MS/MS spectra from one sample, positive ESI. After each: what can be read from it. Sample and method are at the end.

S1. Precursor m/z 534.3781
	81.0699 138 C6H9+
	95.0855 294 C7H11+
	109.1011 170 C8H13+
	117.0698 155 C9H9+
	131.0854 191 C10H11+
	151.1479 201 C11H19+
	159.0803 999 C11H11O+
	171.1167 285 C13H15+
	173.0960 331 C12H13O+
	183.1166 173 C14H15+
	201.1271 257 C14H17O+
	335.2729 259
	337.2888 690 C25H37+ loss of C6H15NO6
	379.2990 301
Best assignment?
C31H52NO6+; most likely C31H48O6 as [M+NH4]+. No structure assigned. Estimated probability 0.99. Retention 7.6 min.

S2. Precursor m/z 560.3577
	95.0855 344 C7H11+
	109.1011 279 C8H13+
	123.1168 206
	151.1476 168 C11H19+
	177.1634 176 C13H21+
	205.1948 428 C15H25+
	355.2988 333 C25H39O+
	365.2845 328 C26H37O+ loss of C6H13NO6
	383.2942 529 C26H39O2+ loss of C6H11NO5
	393.2783 603 C27H37O2+ loss of C5H13NO5
	411.2890 464 C27H39O3+ loss of C5H11NO4
	443.3157 460 C28H43O4+ loss of C4H7NO3
	468.3105 999 C29H42NO4+ loss of C3H8O3
	485.3252 237 C30H45O5+ loss of C2H5NO2
What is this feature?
C32H50NO7+; most likely C32H49NO7 as [M+H]+. No structure assigned. Estimated probability 0.96. Retention 7.6 min.

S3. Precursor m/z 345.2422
	81.0700 397 C6H9+
	95.0855 835 C7H11+
	107.0854 371 C8H11+
	109.1011 676 C8H13+
	119.0854 329 C9H11+
	121.1011 339
	123.1167 359
	133.1009 372
	135.1166 358
	147.1166 361 C11H15+ loss of C11H18O3
	149.1324 407 C11H17+ loss of C11H16O3
	281.2260 455 C21H29+ loss of CH2O2 + H2O
	327.2317 953 C22H31O2+ loss of H2O
	345.2419 999 C22H33O3+ precursor
Which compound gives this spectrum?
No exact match. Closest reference: Deoxycholic acid, CC(CCC(=O)O)C1CCC2C3CCC4CC(O)CCC4(C)C3CC(O)C12C ([M+H-H2O]+ 375.2894), shifted by -30.0470 (-C2H6). Ion formula C22H33O3+. The formula is firmer than the structure. Retention 7.6 min.

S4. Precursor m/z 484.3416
	81.0700 370 C6H9+
	95.0854 825 C7H11+
	109.1011 599 C8H13+
	186.0911 472 C12H12NO+
	205.1949 351 C15H25+
	206.0810 579 C11H12NO3+
	232.0967 706 C13H14NO3+
	234.1123 901 C13H16NO3+
	246.1123 547 C14H16NO3+
	274.1436 369 C16H20NO3+
	302.1748 364 C18H24NO3+ loss of C12H22O
	314.1749 377 C19H24NO3+ loss of C11H22O
	452.3152 999 C29H42NO3+ loss of CH4O
	484.3418 784 C30H46NO4+ precursor
Identity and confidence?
Composition C30H46NO4+; not identified further. Estimated probability 0.99. Retention 7.6 min.

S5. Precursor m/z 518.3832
	95.0855 249 C7H11+
	109.1010 228 C8H13+
	123.1166 187
	137.1326 127 C10H17+
	151.1482 267 C11H19+
	209.1167 175 C12H17O3+
	219.1377 204 C14H19O2+
	233.1531 119 C15H21O2+
	237.1484 170 C14H21O3+
	251.1638 181 C15H23O3+
	291.1953 126 C18H27O3+
	305.2126 137
	397.3096 323 C27H41O2+ loss of C4H11NO3
	415.3203 999 C27H43O3+ loss of C4H9NO2
Identity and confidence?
Composition C31H52NO5+; not identified further. Estimated probability 1.00. Retention 7.6 min.

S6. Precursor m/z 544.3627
	95.0855 256 C7H11+
	109.1012 226 C8H13+
	205.1949 187 C15H25+
	206.0812 176 C11H12NO3+
	232.0967 284 C13H14NO3+
	234.1125 310 C13H16NO3+
	246.1129 246 C14H16NO3+
	266.1392 261 C14H20NO4+
	274.1432 207 C16H20NO3+
	302.1750 180 C18H24NO3+
	306.1707 162 C17H24NO4+
	314.1745 228 C19H24NO3+
	452.3157 915 C29H42NO3+ loss of C3H8O3
	484.3421 999 C30H46NO4+ loss of C2H4O2
Annotation?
C32H50NO6+; most likely C32H49NO6 as [M+H]+. No structure assigned. Estimated probability 0.99. Retention 7.7 min.

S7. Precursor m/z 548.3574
	81.0700 91 C6H9+
	95.0854 202 C7H11+
	107.0854 65 C8H11+
	109.1011 175 C8H13+
	123.1166 109
	137.1322 74 C10H17+
	151.1480 148 C11H19+
	177.1635 80 C13H21+
	189.0907 168 C12H13O2+
	205.1947 103 C15H25+
	365.2832 74 C26H37O+ loss of C5H13NO6
	393.2784 679
	411.2889 999 C27H39O3+ loss of C4H11NO4
	453.2990 70 C29H41O4+ loss of C2H9NO3
What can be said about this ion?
C31H50NO7+; most likely C31H46O7 as [M+NH4]+. No structure assigned. Estimated probability 0.99. Retention 7.7 min.

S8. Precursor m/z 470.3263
	81.0700 151 C6H9+
	95.0854 276 C7H11+
	109.1011 203 C8H13+
	123.1168 120
	177.0908 749 C11H13O2+
	188.1068 166 C12H14NO+
	191.1066 245 C12H15O2+
	203.1065 210 C13H15O2+
	205.1952 183 C15H25+
	217.1223 157 C14H17O2+
	234.1123 171 C13H16NO3+
	257.1530 134 C17H21O2+
	395.2944 277 C27H39O2+ loss of C2H5NO2
	470.3270 999 C29H44NO4+ precursor
Which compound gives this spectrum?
Composition C29H44NO4+; not identified further. Estimated probability 1.00. Retention 7.7 min.

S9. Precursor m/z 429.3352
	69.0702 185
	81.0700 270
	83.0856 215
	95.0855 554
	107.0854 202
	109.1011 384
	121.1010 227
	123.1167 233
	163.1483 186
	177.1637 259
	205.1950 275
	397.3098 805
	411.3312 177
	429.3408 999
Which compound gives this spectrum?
Unknown. Retention 7.7 min.

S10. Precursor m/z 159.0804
	67.0546 10
	91.0541 37 C7H7+ loss of C4H4O
	105.0699 50 C8H9+ loss of C3H2O
	115.0546 9
	117.0698 276 C9H9+ loss of C2H2O
	119.0856 38
	129.0696 34 C10H9+ loss of CH2O
	130.0776 36 C10H10+•
	131.0854 346 C10H11+ loss of CO
	144.0932 96
	157.1014 25
	159.0804 999 C11H11O+ precursor
Which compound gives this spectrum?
Composition C11H11O+; not identified further. Estimated probability 0.99. Retention 7.7 min.

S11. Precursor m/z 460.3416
	81.0699 88 C6H9+
	95.0854 143 C7H11+
	109.1011 110 C8H13+
	123.1166 110
	131.0854 71 C10H11+
	137.1322 145 C10H17+
	159.0803 324 C11H11O+
	173.0959 197 C12H13O+
	191.1792 368 C14H23+
	205.1949 72 C15H25+
	229.1584 67 C16H21O+
	241.1581 52 C17H21O+
	365.2836 716 C26H37O+ loss of C2H9NO3
	383.2941 999 C26H39O2+ loss of C2H7NO2
Identity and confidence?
Composition C28H46NO4+; not identified further. Estimated probability 1.00. Retention 7.7 min.

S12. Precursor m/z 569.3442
	83.0105 45 C2H4NaO2+
	95.0855 36
	163.1110 21
	391.2954 75
	435.2870 166 C27H40NaO3+ loss of C5H10O4
	465.3337 999 C29H46NaO3+ loss of C3H4O4
	509.3232 584 C30H46NaO5+ loss of C2H4O2
	569.3448 649 C32H50NaO7+ precursor
Annotation?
C32H50NaO7+; most likely C32H50O7 as [M+Na]+. No structure assigned. Estimated probability 0.99. Retention 7.7 min.

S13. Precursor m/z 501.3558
	81.0700 366 C6H9+
	95.0854 768 C7H11+
	109.1011 534 C8H13+
	119.0854 477 C9H11+
	121.1010 403
	133.1010 301
	145.1010 386 C11H13+
	159.1168 472 C12H15+
	171.1166 383 C13H15+
	177.1636 690 C13H21+
	185.1322 396 C14H17+
	187.1479 307 C14H19+
	229.1586 462 C16H21O+
	381.3148 999 C27H41O+ loss of C4H8O4
Best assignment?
Composition C31H49O5+; not identified further. Estimated probability 1.00. Retention 7.8 min.

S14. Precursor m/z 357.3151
	81.0699 224 C6H9+
	95.0854 432 C7H11+
	109.1011 378 C8H13+
	121.1010 237
	123.1166 284
	135.1166 262
	149.1323 234 C11H17+
	161.1323 255 C12H17+ loss of C13H24O
	163.1478 346 C12H19+ loss of C13H22O
	177.1635 323 C13H21+ loss of C12H20O
	273.2573 477 C20H33+ loss of C5H8O
	299.2727 273 C22H35+ loss of C3H6O
	339.3042 509 C25H39+ loss of H2O
	357.3149 999 C25H41O+ precursor
What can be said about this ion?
Composition C25H41O+; not identified further. Estimated probability 0.99. Retention 7.8 min.

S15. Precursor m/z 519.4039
	55.0547 950 C4H7+
	67.0545 59 C5H7+
	81.0700 76 C6H9+
	83.0492 790 C5H7O+
	85.0285 344 C4H5O2+
	95.0855 86 C7H11+
	109.1011 54 C8H13+
	119.0854 86 C9H11+
	123.0803 37
	137.0960 84 C9H13O+
	145.0494 71 C6H9O4+
	147.0803 55 C10H11O+
	165.0909 160 C10H13O2+
	183.1015 999 C10H15O3+
What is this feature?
Composition C32H55O5+; not identified further. Estimated probability 0.93. Retention 7.8 min.

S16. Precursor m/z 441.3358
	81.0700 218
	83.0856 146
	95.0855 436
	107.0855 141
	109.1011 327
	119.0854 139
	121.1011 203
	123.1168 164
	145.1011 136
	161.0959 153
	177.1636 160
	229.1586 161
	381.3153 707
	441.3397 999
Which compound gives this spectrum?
Unassigned. Retention 7.8 min.

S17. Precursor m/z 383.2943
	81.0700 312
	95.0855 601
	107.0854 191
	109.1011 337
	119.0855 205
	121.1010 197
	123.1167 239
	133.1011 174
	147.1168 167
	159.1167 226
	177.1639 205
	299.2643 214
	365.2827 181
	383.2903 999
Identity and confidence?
Unassigned. Retention 7.9 min.

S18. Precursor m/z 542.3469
	81.0700 166 C6H9+
	95.0855 347 C7H11+
	109.1011 240 C8H13+
	148.0755 403 C9H10NO+
	163.1480 138 C12H19+
	177.1637 192 C13H21+
	194.0810 490 C10H12NO3+
	230.0811 227 C13H12NO3+
	232.0968 182 C13H14NO3+
	272.1278 141 C16H18NO3+
	298.1435 177 C18H20NO3+
	300.1592 254 C18H22NO3+
	312.1592 153 C19H22NO3+
	450.2999 999 C29H40NO3+ loss of C3H8O3
Identity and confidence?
C32H48NO6+; most likely C32H47NO6 as [M+H]+. No structure assigned. Estimated probability 0.94. Retention 7.9 min.

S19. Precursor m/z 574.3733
	81.0700 183 C6H9+
	95.0855 372 C7H11+
	109.1012 377 C8H13+
	177.1639 197 C13H21+
	205.1951 472 C15H25+
	355.2989 356 C25H39O+
	365.2837 452 C26H37O+
	383.2942 705 C26H39O2+ loss of C7H13NO5
	393.2786 639 C27H37O2+ loss of C6H15NO5
	411.2894 525 C27H39O3+ loss of C6H13NO4
	450.2997 369
	457.3309 472 C29H45O4+ loss of C4H7NO3
	468.3103 999 C29H42NO4+ loss of C4H10O3
	499.3405 242 C31H47O5+ loss of C2H5NO2
Annotation?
C33H52NO7+; most likely C33H51NO7 as [M+H]+. No structure assigned. Estimated probability 0.94. Retention 7.9 min.

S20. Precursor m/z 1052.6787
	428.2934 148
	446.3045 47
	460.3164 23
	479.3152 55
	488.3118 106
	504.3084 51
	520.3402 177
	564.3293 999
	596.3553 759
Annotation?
Unassigned. Retention 7.9 min.

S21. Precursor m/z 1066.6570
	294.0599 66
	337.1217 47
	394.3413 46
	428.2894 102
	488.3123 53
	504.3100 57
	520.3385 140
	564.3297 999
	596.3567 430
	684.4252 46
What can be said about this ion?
No confident match or formula. Retention 7.9 min.

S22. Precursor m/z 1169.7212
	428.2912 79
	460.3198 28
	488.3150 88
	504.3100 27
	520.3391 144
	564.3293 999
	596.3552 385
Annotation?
Not annotated. Retention 7.9 min.

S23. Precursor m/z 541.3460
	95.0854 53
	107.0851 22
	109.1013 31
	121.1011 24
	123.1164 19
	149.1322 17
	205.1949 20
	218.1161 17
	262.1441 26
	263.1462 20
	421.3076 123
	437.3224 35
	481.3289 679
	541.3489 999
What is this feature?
Unknown. Retention 7.9 min.

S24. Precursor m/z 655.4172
	67.0547 22 C5H7+
	73.9854 23
	95.0855 56 C7H11+
	109.1013 35 C8H13+
	141.0521 306 C5H10NaO3+
	256.8873 23
	407.8978 34
	419.2903 132 C27H40NaO2+
	429.7586 23
	537.3547 402 C32H50NaO5+ loss of C5H10O3
	632.6962 24
	655.4172 999 C37H60NaO8+ precursor
Best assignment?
C37H60NaO8+; most likely C37H60O8 as [M+Na]+. No structure assigned. Likely class: Prenol lipids. Estimated probability 0.98. Retention 7.9 min.

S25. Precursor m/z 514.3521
	95.0855 279 C7H11+
	109.1011 200 C8H13+
	188.1067 132 C12H14NO+
	205.1950 158 C15H25+
	218.1175 129 C13H16NO2+
	230.0811 128 C13H12NO3+
	234.1123 185 C13H16NO3+
	236.1279 348 C13H18NO3+
	248.1279 212 C14H18NO3+
	276.1592 229 C16H22NO3+
	436.3211 128 C29H42NO2+ loss of C2H6O3
	450.2999 365 C29H40NO3+ loss of C2H8O2
	454.3313 999 C29H44NO3+ loss of C2H4O2
	482.3265 147 C30H44NO4+ loss of CH4O
Best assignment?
C31H48NO5+; most likely C31H47NO5 as [M+H]+. No structure assigned. Estimated probability 0.93. Retention 8.0 min.

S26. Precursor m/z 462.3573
	95.0855 345 C7H11+
	109.1010 333 C8H13+
	123.1165 314
	163.1479 299 C12H19+
	177.1636 460 C13H21+
	189.1269 273 C13H17O+
	189.1633 368 C14H21+
	201.1266 261 C14H17O+
	205.1938 270
	219.2113 330 C16H27+
	220.2138 279
	367.2994 999 C26H39O+ loss of C2H9NO3
	385.3113 385 C26H41O2+ loss of C2H7NO2
	427.3203 558 C28H43O3+ loss of H2O + NH3
What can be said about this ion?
C28H48NO4+; most likely C28H44O4 as [M+NH4]+. No structure assigned. Estimated probability 0.98. Retention 8.0 min.

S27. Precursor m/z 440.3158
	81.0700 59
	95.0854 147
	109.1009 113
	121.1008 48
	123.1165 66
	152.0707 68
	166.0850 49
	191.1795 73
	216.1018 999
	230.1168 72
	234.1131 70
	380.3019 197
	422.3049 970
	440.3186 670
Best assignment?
Not annotated. Retention 8.0 min.

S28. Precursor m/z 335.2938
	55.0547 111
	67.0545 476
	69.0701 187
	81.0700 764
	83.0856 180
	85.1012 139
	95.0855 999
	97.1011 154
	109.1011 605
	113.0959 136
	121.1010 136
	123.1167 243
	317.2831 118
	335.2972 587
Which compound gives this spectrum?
No annotation. Retention 8.0 min.

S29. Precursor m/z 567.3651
	81.0701 79 C6H9+
	95.0855 145 C7H11+
	109.1010 104 C8H13+
	123.1165 82
	141.0520 75 C5H10NaO3+
	147.0804 76 C10H11O+
	177.1636 79 C13H21+
	189.1267 84 C13H17O+
	201.1271 73 C14H17O+
	215.1436 74 C15H19O+
	217.1588 70 C15H21O+
	367.2990 145 C26H39O+
	449.3023 698 C28H42NaO3+ loss of C5H10O3
	567.3650 999 C33H52NaO6+ precursor
What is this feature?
C33H52NaO6+; most likely C33H52O6 as [M+Na]+. No structure assigned. Estimated probability 1.00. Retention 8.1 min.

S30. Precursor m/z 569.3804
	95.0857 15
	141.0521 228 C5H10NaO3+
	391.2976 36 C26H40NaO+ loss of C7H14O5
	509.3605 713 C31H50NaO4+ loss of C2H4O2
	569.3813 999 C33H54NaO6+ precursor
Identity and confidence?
C33H54NaO6+; most likely C33H54O6 as [M+Na]+. No structure assigned. Likely class: Prenol lipids. Estimated probability 1.00. Retention 8.1 min.

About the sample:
Source given for the study: environmental samples
Mass spectrometer: Q Exactive
Study design: Environmental samples from many habitats (soil, sediment, water, plants, animals) contributed to the Earth Microbiome Project were profiled by untargeted LC-MS/MS. The design is a cross-habitat survey without a single intervention; blanks and QC mixes are included.
Method: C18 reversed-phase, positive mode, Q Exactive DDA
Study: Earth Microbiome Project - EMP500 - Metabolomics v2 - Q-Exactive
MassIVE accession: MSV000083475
